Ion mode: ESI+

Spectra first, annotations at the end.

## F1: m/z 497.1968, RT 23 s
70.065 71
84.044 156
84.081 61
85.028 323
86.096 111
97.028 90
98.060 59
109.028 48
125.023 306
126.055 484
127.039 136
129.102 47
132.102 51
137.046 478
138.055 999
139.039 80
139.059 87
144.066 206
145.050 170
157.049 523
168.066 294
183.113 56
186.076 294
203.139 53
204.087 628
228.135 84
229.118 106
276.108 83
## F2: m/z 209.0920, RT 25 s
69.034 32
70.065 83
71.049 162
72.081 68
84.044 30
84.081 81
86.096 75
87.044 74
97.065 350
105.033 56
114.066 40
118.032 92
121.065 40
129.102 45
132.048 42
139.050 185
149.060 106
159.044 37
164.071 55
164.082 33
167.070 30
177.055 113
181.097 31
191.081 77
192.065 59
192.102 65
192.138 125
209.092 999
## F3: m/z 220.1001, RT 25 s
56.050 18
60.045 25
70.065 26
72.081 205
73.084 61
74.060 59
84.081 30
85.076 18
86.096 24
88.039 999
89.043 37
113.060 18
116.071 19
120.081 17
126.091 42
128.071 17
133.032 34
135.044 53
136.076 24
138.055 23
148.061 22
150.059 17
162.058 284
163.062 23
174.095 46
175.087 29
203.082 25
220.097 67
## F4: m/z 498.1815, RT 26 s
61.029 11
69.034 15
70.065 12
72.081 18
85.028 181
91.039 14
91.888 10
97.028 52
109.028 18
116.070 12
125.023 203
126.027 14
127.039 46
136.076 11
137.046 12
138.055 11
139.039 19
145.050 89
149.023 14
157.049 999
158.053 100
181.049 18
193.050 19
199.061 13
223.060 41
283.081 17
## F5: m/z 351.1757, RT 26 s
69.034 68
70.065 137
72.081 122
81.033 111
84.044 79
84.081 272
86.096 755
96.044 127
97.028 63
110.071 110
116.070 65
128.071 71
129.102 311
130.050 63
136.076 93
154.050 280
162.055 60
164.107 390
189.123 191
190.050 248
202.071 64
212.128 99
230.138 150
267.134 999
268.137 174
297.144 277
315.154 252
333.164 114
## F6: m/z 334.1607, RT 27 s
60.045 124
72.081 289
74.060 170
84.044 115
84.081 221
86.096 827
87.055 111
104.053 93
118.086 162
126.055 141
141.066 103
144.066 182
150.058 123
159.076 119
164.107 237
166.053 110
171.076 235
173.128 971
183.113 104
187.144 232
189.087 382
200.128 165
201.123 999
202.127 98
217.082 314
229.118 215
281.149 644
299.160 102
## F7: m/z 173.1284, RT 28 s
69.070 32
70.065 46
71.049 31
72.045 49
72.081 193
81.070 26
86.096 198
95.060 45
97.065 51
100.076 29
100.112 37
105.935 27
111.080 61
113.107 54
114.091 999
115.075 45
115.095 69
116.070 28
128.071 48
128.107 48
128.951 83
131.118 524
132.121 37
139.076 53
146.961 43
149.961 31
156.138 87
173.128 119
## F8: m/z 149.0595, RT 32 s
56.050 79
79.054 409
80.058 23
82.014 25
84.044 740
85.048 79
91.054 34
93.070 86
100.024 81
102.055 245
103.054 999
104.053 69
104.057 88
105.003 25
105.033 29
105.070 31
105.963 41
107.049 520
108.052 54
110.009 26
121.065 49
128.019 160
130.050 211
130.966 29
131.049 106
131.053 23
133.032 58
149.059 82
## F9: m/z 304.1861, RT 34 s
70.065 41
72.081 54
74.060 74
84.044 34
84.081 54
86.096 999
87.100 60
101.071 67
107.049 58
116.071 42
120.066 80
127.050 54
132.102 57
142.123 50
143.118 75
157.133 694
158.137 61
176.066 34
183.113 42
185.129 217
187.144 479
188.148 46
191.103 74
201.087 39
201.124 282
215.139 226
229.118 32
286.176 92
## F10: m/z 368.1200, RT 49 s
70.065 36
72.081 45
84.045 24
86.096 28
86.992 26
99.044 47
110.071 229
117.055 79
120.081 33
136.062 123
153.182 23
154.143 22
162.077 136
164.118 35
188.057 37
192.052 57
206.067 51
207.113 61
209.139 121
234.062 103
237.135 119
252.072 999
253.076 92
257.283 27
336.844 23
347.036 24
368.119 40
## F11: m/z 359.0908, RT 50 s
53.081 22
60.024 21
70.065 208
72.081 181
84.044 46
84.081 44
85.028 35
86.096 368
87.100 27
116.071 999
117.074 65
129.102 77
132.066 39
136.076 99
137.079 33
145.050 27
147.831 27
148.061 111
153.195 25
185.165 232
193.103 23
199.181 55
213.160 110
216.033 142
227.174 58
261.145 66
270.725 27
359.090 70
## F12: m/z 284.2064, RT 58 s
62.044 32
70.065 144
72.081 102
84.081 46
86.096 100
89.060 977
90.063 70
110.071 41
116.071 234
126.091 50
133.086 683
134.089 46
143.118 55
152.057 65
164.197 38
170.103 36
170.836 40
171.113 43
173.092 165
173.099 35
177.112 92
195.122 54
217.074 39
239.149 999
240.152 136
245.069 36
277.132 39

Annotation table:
F1 (497.1968): The ion is C19H33N2O13+.
Structure candidates for C19H32N2O13 [M+H]+, most likely first: 0.06 (NAG)(NAM)-None, CC(=O)NC1C(OC2C(CO)OC(O)C(NC(C)=O)C2OC(C)C(=O)O)OC(CO)C(O)C1O | 0.05 beta-MurNAc-(1->4)-GlcpNAc, CC(=O)NC1C(O)OC(CO)C(OC2OC(CO)C(O)C(OC(C)C(=O)O)C2NC(C)=O)C1O | 0.89 something else
Peak assignments: 276.108 = C11H18NO7+ | 229.118 = C10H17N2O4+ | 204.087 = C8H14NO5+ | 203.139 = C9H19N2O3+ | 186.076 = C8H12NO4+ | 183.113 = C9H15N2O2+ | 168.066 = C8H10NO3+ | 157.049 = C7H9O4+ | 145.050 = C6H9O4+ | 144.066 = C6H10NO3+ | 139.039 = C7H7O3+ | 138.055 = C7H8NO2+ | 132.102 = C6H14NO2+ | 129.102 = C6H13N2O+ | 127.039 = C6H7O3+ | 126.055 = C6H8NO2+ | 125.023 = C6H5O3+ | 109.028 = C6H5O2+ | 98.060 = C5H8NO+ | 97.028 = C5H5O2+ | 86.096 = C5H12N+ | 85.028 = C4H5O2+ | 84.081 = C5H10N+ | 84.044 = C4H6NO+ | 70.065 = C4H8N+
F2 (209.0920): Likely formula C10H12N2O3 ([M+H]+, ion C10H13N2O3+).
Structure candidates for C10H12N2O3 [M+H]+, most likely first: 0.35 2-(butanoylamino)pyridine-3-carboxylic acid, CCCC(=O)Nc1ncccc1C(=O)O | 0.03 O=C(C=Cc1c[nH]cn1)OCC=CCO (in silico) | 0.62 something else
Peak assignments: 209.092 = precursor | 192.065 = C10H10NO3+ | 191.081 = C10H11N2O2+ | 181.097 = C9H13N2O2+ | 167.070 = C9H11O3+ | 164.071 = C9H10NO2+ | 149.060 = C9H9O2+ | 139.050 = C6H7N2O2+ | 121.065 = C8H9O+ | 105.033 = C7H5O+ | 97.065 = C6H9O+ | 87.044 = C4H7O2+ | 84.081 = C5H10N+ | 84.044 = C4H6NO+ | 72.081 = C4H10N+ | 71.049 = C4H7O+ | 70.065 = C4H8N+ | 69.034 = C4H5O+
F3 (220.1001): Likely formula C9H17NO3S ([M+H]+, ion C9H18NO3S+). Likely class: Carboxylic acids and derivatives. Estimated probability 0.97.
Peak assignments: 174.095 = C8H16NOS+ | 162.058 = C6H12NO2S+ | 126.091 = C7H12NO+ | 88.039 = C3H6NO2+ | 74.060 = C3H8NO+ | 72.081 = C4H10N+
F4 (498.1815): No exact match. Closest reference: Orcinol gentiobioside, Cc1cc(O)cc(OC2OC(COC3OC(CO)C(O)C(O)C3O)C(O)C(O)C2O)c1 ([M+NH4]+ 466.1919), shifted by +31.9898 (+O2). So [M+NH4]+ of C19H28O14. The formula is firmer than the structure.
Peak assignments: 223.060 = C11H11O5+ | 199.061 = C9H11O5+ | 181.049 = C9H9O4+ | 157.049 = C7H9O4+ | 145.050 = C6H9O4+ | 139.039 = C7H7O3+ | 127.039 = C6H7O3+ | 109.028 = C6H5O2+ | 97.028 = C5H5O2+ | 85.028 = C4H5O2+ | 69.034 = C4H5O+ | 61.029 = C2H5O2+
F5 (351.1757): Likely formula C14H26N2O8 ([M+H]+, ion C14H27N2O8+). Likely class: Carboxylic acids and derivatives.
Structure candidates for C14H26N2O8 [M+H]+, most likely first: 0.10 CC(C)CC(NCC(=O)C(O)C(O)C(O)CO)C(=O)NCC(=O)O (in silico) | 0.03 CC(C)CC(NC(C=O)C(O)C(O)C(O)CO)C(=O)NCC(=O)O (in silico) | 0.87 something else
Peak assignments: 315.154 = C14H23N2O6+ | 297.144 = C14H21N2O5+ | 267.134 = C13H19N2O4+ | 230.138 = C11H20NO4+ | 212.128 = C11H18NO3+ | 202.071 = C8H12NO5+ | 190.050 = C10H8NO3+ | 189.123 = C8H17N2O3+ | 164.107 = C10H14NO+ | 162.055 = C9H8NO2+ | 154.050 = C7H8NO3+ | 136.076 = C8H10NO+ | 130.050 = C5H8NO3+ | 129.102 = C6H13N2O+ | 128.071 = C6H10NO2+ | 116.070 = C5H10NO2+ | 97.028 = C5H5O2+ | 96.044 = C5H6NO+ | 86.096 = C5H12N+ | 84.081 = C5H10N+ | 84.044 = C4H6NO+ | 81.033 = C5H5O+ | 72.081 = C4H10N+ | 70.065 = C4H8N+ | 69.034 = C4H5O+
F6 (334.1607): Likely formula C13H23N3O7 ([M+H]+, ion C13H24N3O7+). Estimated probability 0.95.
Peak assignments: 229.118 = C10H17N2O4+ | 217.082 = C8H13N2O5+ | 201.123 = C9H17N2O3+ | 200.128 = C10H18NO3+ | 189.087 = C7H13N2O4+ | 187.144 = C9H19N2O2+ | 183.113 = C9H15N2O2+ | 173.128 = C8H17N2O2+ | 171.076 = C7H11N2O3+ | 166.053 = C11H6N2+• | 164.107 = C10H14NO+ | 159.076 = C6H11N2O3+ | 144.066 = C6H10NO3+ | 141.066 = C6H9N2O2+ | 126.055 = C6H8NO2+ | 118.086 = C5H12NO2+ | 87.055 = C3H7N2O+ | 86.096 = C5H12N+ | 84.081 = C5H10N+ | 84.044 = C4H6NO+ | 74.060 = C3H8NO+ | 72.081 = C4H10N+ | 60.045 = C2H6NO+
F7 (173.1284): The ion is C8H17N2O2+. May be an in-source fragment. Estimated probability 1.00. May be an in-source fragment of F6.
Peak assignments: 173.128 = precursor | 131.118 = C6H15N2O+ | 128.107 = C7H14NO+ | 128.071 = C6H10NO2+ | 115.075 = C6H11O2+ | 114.091 = C6H12NO+ | 113.107 = C6H13N2+ | 111.080 = C7H11O+ | 97.065 = C6H9O+ | 95.060 = C5H7N2+ | 86.096 = C5H12N+ | 72.081 = C4H10N+ | 72.045 = C3H6NO+ | 70.065 = C4H8N+
F8 (149.0595): Likely formula C9H8O2 ([M+H]+, ion C9H9O2+).
Peak assignments: 149.059 = precursor | 131.049 = C9H7O+ | 121.065 = C8H9O+ | 107.049 = C7H7O+ | 103.054 = C8H7+ | 93.070 = C7H9+ | 79.054 = C6H7+
F9 (304.1861): Likely formula C13H25N3O5 ([M+H]+, ion C13H26N3O5+).
Structure candidates for C13H25N3O5 [M+H]+, most likely first: 0.24 Ile-Ala-Thr, CCC(C)C(N)C(=O)NC(C)C(=O)NC(C(=O)O)C(C)O | 0.06 Leu-Ala-Thr, CC(C)CC(N)C(=O)NC(C)C(=O)NC(C(=O)O)C(C)O | 0.70 something else
Peak assignments: 286.176 = C13H24N3O4+ | 215.139 = C10H19N2O3+ | 201.124 = C9H17N2O3+ | 191.103 = C7H15N2O4+ | 187.144 = C9H19N2O2+ | 185.129 = C9H17N2O2+ | 183.113 = C9H15N2O2+ | 157.133 = C8H17N2O+ | 143.118 = C7H15N2O+ | 142.123 = C8H16NO+ | 132.102 = C6H14NO2+ | 127.050 = C5H7N2O2+ | 120.066 = C4H10NO3+ | 116.071 = C5H10NO2+ | 107.049 = C7H7O+ | 101.071 = C4H9N2O+ | 86.096 = C5H12N+ | 84.081 = C5H10N+ | 74.060 = C3H8NO+ | 72.081 = C4H10N+ | 70.065 = C4H8N+
F10 (368.1200): Likely formula C14H17N5O7 ([M+H]+, ion C14H18N5O7+). Likely class: Purine nucleosides. Estimated probability 0.96.
Structure candidates for C14H17N5O7 [M+H]+, most likely first: 0.21 O=C(O)CC(Nc1ncnc2c1ncn2C1CC(O)C(CO)O1)C(=O)O (in silico) | 0.79 something else
Peak assignments: 368.119 = precursor | 252.072 = C9H10N5O4+ | 237.135 = C11H17N4O2+ | 234.062 = C9H8N5O3+ | 207.113 = C11H15N2O2+ | 206.067 = C8H8N5O2+ | 192.052 = C7H6N5O2+ | 162.077 = C7H8N5+ | 136.062 = C5H6N5+ | 117.055 = C5H9O3+ | 110.071 = C5H8N3+ | 99.044 = C5H7O2+ | 72.081 = C4H10N+
F11 (359.0908): Likely formula C14H18N2O7S ([M+H]+, ion C14H19N2O7S+). Estimated probability 0.96.
Structure candidates for C14H18N2O7S [M+H]+, most likely first: 0.21 NC(Cc1ccc(OS(=O)(=O)O)cc1)C(=O)N1CCCC1C(=O)O (in silico) | 0.79 something else
Peak assignments: 359.090 = precursor | 216.033 = C8H10NO4S+ | 148.061 = C5H10NO4+ | 136.076 = C8H10NO+ | 129.102 = C6H13N2O+ | 116.071 = C5H10NO2+ | 86.096 = C5H12N+ | 84.081 = C5H10N+ | 84.044 = C4H6NO+ | 72.081 = C4H10N+ | 70.065 = C4H8N+
F12 (284.2064): The ion is C12H30NO6+. Likely class: Organooxygen compounds. Estimated probability 0.98.
Peak assignments: 239.149 = C10H23O6+ | 195.122 = C8H19O5+ | 133.086 = C6H13O3+ | 89.060 = C4H9O2+
